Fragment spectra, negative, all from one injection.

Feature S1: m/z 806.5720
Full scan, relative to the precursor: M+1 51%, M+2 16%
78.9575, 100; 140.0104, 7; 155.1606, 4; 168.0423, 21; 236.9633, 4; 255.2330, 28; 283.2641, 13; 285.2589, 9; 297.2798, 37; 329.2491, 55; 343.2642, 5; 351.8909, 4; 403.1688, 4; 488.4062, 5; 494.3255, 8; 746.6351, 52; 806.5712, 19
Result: Level 3: PE 19:0_22:5 | C46H82NO8P | [M-H]-. RT = 12.9 min CE 40.
Fragment ions: 168.0423: C4H11NO4P- | 255.2330: C16H31O2- | 283.2641: C18H35O2- | 285.2589: C21H33- | 297.2798: C19H37O2- | 329.2491: C22H33O2- | 343.2642: C23H35O2- | 494.3255: C24H49NO7P- | 806.5712: C46H81NO8P- precursor

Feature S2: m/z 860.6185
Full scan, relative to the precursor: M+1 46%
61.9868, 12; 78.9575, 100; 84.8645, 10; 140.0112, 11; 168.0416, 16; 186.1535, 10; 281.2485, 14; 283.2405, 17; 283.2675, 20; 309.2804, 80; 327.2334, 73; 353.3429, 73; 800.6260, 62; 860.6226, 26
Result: Level 3: PE 22:6_23:0 | C50H88NO8P | [M-H]-. Double-bond positions are not determined. RT = 13.9 min CE 40.
Fragment ions: 140.0112: C2H7NO4P- | 281.2485: C18H33O2- | 309.2804: C20H37O2- | 327.2334: C22H31O2- | 353.3429: C23H45O2- | 860.6226: C50H87NO8P- precursor

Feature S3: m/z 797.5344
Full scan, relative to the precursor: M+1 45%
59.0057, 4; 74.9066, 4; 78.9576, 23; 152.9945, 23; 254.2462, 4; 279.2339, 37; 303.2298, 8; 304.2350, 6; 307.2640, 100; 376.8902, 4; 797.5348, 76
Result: Lipid: PG 18:2_20:2 (C44H79O10P, [M-H]-). RT = 6.3 min CE 40.
Fragment ions: 307.2640: C20H35O2- | 797.5348: C44H78O10P- precursor

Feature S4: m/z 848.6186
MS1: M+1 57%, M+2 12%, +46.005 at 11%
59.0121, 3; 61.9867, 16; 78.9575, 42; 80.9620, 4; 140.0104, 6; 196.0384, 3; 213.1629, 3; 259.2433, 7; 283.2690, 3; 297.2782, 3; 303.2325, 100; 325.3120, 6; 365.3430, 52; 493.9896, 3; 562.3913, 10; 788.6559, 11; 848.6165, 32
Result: Fragments are those of a phosphatidylethanolamine. Mass fits PE 20:4_24:1, C49H88NO8P, as [M-H]-. RT = 13.7 min CE 40.
Fragment ions: 259.2433: C19H31- | 303.2325: C20H31O2- | 365.3430: C24H45O2- | 848.6165: C49H87NO8P- precursor

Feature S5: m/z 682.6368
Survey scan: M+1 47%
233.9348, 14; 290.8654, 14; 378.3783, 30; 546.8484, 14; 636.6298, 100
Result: Composition C42H84NO5-; not identified further. RT = 14.7 min CE 40.
Fragment ions: 636.6298: C41H82NO3-

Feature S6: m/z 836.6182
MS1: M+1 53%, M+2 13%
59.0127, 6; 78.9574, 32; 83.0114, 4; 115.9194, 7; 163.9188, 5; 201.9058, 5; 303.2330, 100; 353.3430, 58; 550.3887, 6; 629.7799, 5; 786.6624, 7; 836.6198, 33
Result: Ion C48H87NO8P-, likely [M-H]- of C48H88NO8P; structure open. Likely class: Glycerophospholipids. RT = 14.0 min CE 40.
Fragment ions: 303.2330: C20H31O2- | 353.3430: C23H45O2- | 550.3887: C28H57NO7P- | 836.6198: C48H87NO8P- precursor

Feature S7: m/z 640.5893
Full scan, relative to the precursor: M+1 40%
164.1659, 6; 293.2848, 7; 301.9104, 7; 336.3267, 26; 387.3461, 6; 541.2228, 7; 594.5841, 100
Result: Composition C39H78NO5-; not identified further. Likely class: Sphingolipids. RT = 13.9 min CE 40.
Fragment ions: 293.2848: C20H37O- | 336.3267: C22H42NO- | 594.5841: C38H76NO3-

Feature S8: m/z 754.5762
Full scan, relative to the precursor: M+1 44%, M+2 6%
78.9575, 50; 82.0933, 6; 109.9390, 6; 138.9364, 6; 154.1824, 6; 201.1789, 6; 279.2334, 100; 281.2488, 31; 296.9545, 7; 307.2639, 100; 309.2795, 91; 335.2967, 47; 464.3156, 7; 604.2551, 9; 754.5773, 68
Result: Ion C43H81NO7P-, likely [M-H]- of C43H82NO7P; structure open. RT = 13.5 min CE 40.
Fragment ions: 279.2334: C18H31O2- | 281.2488: C18H33O2- | 307.2639: C20H35O2- | 309.2795: C20H37O2- | 754.5773: C43H81NO7P- precursor

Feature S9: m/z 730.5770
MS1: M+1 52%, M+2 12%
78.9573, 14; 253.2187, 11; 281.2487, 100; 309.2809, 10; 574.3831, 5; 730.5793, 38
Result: Ion C41H81NO7P-, likely [M-H]- of C41H82NO7P; structure open. Likely class: Glycerophospholipids. RT = 13.6 min CE 40.
Fragment ions: 281.2487: C18H33O2- | 730.5793: C41H81NO7P- precursor

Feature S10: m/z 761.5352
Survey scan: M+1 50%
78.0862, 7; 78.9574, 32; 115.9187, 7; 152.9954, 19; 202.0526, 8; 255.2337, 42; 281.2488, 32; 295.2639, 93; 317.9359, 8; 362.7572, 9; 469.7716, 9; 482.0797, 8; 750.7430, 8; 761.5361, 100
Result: Level 3: PG 16:0_19:1 | C41H79O10P | [M-H]-. RT = 8.2 min CE 40.
Fragment ions: 152.9954: C3H6O5P- | 281.2488: C18H33O2- | 295.2639: C19H35O2- | 761.5361: C41H78O10P- precursor

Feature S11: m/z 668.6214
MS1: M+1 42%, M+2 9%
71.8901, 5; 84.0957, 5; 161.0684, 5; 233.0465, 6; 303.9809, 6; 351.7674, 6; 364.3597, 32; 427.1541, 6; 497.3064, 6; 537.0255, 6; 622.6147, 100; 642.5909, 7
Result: Composition C41H82NO5-; not identified further. RT = 14.5 min CE 40.
Fragment ions: 622.6147: C40H80NO3-

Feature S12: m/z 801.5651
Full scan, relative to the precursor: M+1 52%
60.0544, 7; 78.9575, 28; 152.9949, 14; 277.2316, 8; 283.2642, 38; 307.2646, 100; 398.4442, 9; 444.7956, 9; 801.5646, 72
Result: Level 3: PG 18:0_20:2 | C44H83O10P | [M-H]-. RT = 10.1 min CE 40.
Fragment ions: 152.9949: C3H6O5P- | 283.2642: C18H35O2- | 307.2646: C20H35O2- | 801.5646: C44H82O10P- precursor

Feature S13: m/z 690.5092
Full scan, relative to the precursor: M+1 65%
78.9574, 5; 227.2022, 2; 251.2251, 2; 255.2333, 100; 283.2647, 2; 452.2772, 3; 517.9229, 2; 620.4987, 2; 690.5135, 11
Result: Composition C37H73NO8P-; not identified further. Likely class: Glycerophospholipids. RT = 9.6 min CE 40.
Fragment ions: 255.2333: C16H31O2- | 690.5135: C37H73NO8P- precursor

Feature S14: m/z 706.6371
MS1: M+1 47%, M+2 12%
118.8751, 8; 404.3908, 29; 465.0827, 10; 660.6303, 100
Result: Composition C44H84NO5-; not identified further. RT = 14.5 min CE 40.
Fragment ions: 660.6303: C43H82NO3-

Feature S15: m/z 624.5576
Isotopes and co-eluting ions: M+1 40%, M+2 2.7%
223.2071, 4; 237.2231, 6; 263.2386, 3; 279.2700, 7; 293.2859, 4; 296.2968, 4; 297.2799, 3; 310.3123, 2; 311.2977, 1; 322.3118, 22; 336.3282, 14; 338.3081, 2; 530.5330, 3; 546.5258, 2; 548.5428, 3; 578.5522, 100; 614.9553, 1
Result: Composition C38H74NO5-; not identified further. RT = 13.3 min CE 40.
Fragment ions: 237.2231: C16H29O- | 279.2700: C19H35O- | 322.3118: C21H40NO- | 578.5522: C37H72NO3-

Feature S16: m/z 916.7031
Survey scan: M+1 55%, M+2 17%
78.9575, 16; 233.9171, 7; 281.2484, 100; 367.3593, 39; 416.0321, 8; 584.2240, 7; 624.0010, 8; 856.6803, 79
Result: [M+HCOO]- of PC 18:1_24:0, C50H98NO8P (rule-based lipid annotation). RT = 14.7 min CE 40.
Fragment ions: 281.2484: C18H33O2- | 856.6803: C49H95NO8P-

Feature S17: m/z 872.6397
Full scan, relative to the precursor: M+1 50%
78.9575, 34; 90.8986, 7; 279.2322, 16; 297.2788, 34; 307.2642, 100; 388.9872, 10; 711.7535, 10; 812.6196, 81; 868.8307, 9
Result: PC 19:0_20:2, C47H90NO8P, [M+HCOO]-; phosphatidylcholine by its class-specific fragments. RT = 13.3 min CE 40.
Fragment ions: 279.2322: C18H31O2- | 297.2788: C19H37O2- | 307.2642: C20H35O2-

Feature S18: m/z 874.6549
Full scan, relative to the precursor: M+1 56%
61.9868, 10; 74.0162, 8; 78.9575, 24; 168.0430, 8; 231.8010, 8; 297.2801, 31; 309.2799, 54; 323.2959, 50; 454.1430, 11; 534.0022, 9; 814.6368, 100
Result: [M+HCOO]- of PC 19:0_20:1, C47H92NO8P (rule-based lipid annotation). Double-bond positions are not determined. RT = 13.8 min CE 40.
Fragment ions: 168.0430: C4H11NO4P- | 297.2801: C19H37O2- | 309.2799: C20H37O2- | 323.2959: C21H39O2-

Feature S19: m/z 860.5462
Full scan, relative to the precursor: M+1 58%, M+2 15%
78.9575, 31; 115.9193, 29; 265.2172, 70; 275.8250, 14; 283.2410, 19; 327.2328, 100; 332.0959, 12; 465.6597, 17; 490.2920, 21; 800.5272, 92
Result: Fragments are those of a phosphatidylcholine. Mass fits PC 17:2_22:6, C47H78NO8P, as [M+HCOO]-. RT = 5.1 min CE 40.
Fragment ions: 265.2172: C17H29O2- | 327.2328: C22H31O2- | 490.2920: C24H45NO7P-

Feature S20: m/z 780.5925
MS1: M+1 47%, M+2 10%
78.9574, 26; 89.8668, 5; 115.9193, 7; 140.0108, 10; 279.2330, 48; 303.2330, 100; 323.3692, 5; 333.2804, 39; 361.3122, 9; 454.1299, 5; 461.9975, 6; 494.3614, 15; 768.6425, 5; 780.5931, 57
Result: [M-H]- of PE O-40:4, C45H84NO7P. RT = 13.6 min CE 40.
Fragment ions: 140.0108: C2H7NO4P- | 279.2330: C18H31O2- | 303.2330: C20H31O2- | 333.2804: C22H37O2- | 494.3614: C25H53NO6P- | 780.5931: C45H83NO7P- precursor

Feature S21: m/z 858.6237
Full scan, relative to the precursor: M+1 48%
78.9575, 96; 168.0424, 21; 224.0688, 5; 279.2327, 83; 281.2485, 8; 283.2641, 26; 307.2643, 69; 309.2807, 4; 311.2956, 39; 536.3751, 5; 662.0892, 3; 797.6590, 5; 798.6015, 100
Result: [M+HCOO]- of PC 38:2, C46H88NO8P (rule-based lipid annotation). RT = 13.1 min CE 40.
Fragment ions: 168.0424: C4H11NO4P- | 224.0688: C7H15NO5P- | 279.2327: C18H31O2- | 281.2485: C18H33O2- | 283.2641: C18H35O2- | 307.2643: C20H35O2- | 311.2956: C20H39O2- | 798.6015: C45H85NO8P-

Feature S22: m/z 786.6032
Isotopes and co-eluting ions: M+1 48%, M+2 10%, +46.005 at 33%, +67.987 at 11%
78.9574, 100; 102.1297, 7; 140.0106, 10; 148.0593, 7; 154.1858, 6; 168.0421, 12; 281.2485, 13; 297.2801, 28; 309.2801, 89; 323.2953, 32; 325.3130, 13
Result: Level 3: PE 19:0_20:1 | C44H86NO8P | [M-H]-. RT = 14.0 min CE 40.
Fragment ions: 102.1297: C6H16N- | 168.0421: C4H11NO4P- | 281.2485: C18H33O2- | 297.2801: C19H37O2- | 309.2801: C20H37O2- | 323.2953: C21H39O2-

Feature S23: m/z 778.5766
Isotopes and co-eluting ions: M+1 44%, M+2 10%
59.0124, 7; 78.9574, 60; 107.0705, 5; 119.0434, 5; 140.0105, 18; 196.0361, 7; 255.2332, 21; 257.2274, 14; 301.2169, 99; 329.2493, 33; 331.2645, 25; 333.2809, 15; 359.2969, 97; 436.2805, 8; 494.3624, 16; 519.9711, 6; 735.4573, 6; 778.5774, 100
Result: Ion C45H81NO7P-, likely [M-H]- of C45H82NO7P; structure open. RT = 13.1 min CE 40.
Fragment ions: 107.0705: C4H11O3- | 140.0105: C6H4O4-• | 255.2332: C16H31O2- | 257.2274: C19H29- | 301.2169: C20H29O2- | 331.2645: C22H35O2- | 494.3624: C25H53NO6P- | 778.5774: C45H81NO7P- precursor

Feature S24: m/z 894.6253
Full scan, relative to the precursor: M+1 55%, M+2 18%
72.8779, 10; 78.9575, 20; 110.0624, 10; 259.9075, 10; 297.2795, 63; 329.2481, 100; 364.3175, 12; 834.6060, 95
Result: Ion C50H89NO10P-, likely [M+HCOO]- of C49H88NO8P; structure open. Likely class: Glycerophospholipids. RT = 11.0 min CE 40.
Fragment ions: 297.2795: C19H37O2- | 329.2481: C22H33O2-

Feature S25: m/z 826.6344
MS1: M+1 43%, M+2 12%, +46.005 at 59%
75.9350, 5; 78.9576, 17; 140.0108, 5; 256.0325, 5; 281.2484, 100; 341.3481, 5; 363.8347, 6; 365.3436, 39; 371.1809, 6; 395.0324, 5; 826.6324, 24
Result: Head-group and chain ions give phosphatidylethanolamine: PE 18:1_24:1, C47H90NO8P, [M-H]-. Double-bond positions are not determined. RT = 14.3 min CE 40.
Fragment ions: 140.0108: C2H7NO4P- | 281.2484: C18H33O2- | 826.6324: C47H89NO8P- precursor

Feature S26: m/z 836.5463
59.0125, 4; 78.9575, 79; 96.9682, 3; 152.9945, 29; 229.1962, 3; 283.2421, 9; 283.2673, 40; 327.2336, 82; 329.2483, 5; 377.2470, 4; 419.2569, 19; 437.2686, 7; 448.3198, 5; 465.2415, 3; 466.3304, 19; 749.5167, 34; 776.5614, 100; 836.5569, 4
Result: Ion C46H79NO10P-, likely [M-H]- of C46H80NO10P; structure open. Likely class: Glycerophospholipids. RT = 7.5 min CE 40.
Fragment ions: 283.2421: C21H31- | 329.2483: C22H33O2- | 419.2569: C21H40O6P- | 437.2686: C28H37O4- | 448.3198: C23H47NO5P- | 466.3304: C23H49NO6P-

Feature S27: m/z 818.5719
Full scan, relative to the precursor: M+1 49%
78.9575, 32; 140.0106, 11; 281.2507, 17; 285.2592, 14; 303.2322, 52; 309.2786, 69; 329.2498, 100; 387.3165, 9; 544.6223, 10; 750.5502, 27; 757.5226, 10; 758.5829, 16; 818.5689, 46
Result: Level 3: PE 20:1_22:5 | C47H82NO8P | [M-H]-. RT = 11.5 min CE 40.
Fragment ions: 140.0106: C6H4O4-• | 285.2592: C21H33- | 303.2322: C20H31O2- | 309.2786: C20H37O2- | 818.5689: C47H81NO8P- precursor

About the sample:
Sample origin: Mus musculus
Mass spectrometer: Thermo Q Exactive Plus Orbitrap
Preparation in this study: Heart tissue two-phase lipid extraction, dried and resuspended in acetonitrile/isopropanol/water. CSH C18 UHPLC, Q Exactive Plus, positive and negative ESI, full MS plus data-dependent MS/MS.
Time: 2 weeks post-surgery
Treatment: transverse aortic constriction
Genotype: Fgf21 floxed control (wild type)
Method: negative ion mode, reversed phase C18
Material: heart
Title: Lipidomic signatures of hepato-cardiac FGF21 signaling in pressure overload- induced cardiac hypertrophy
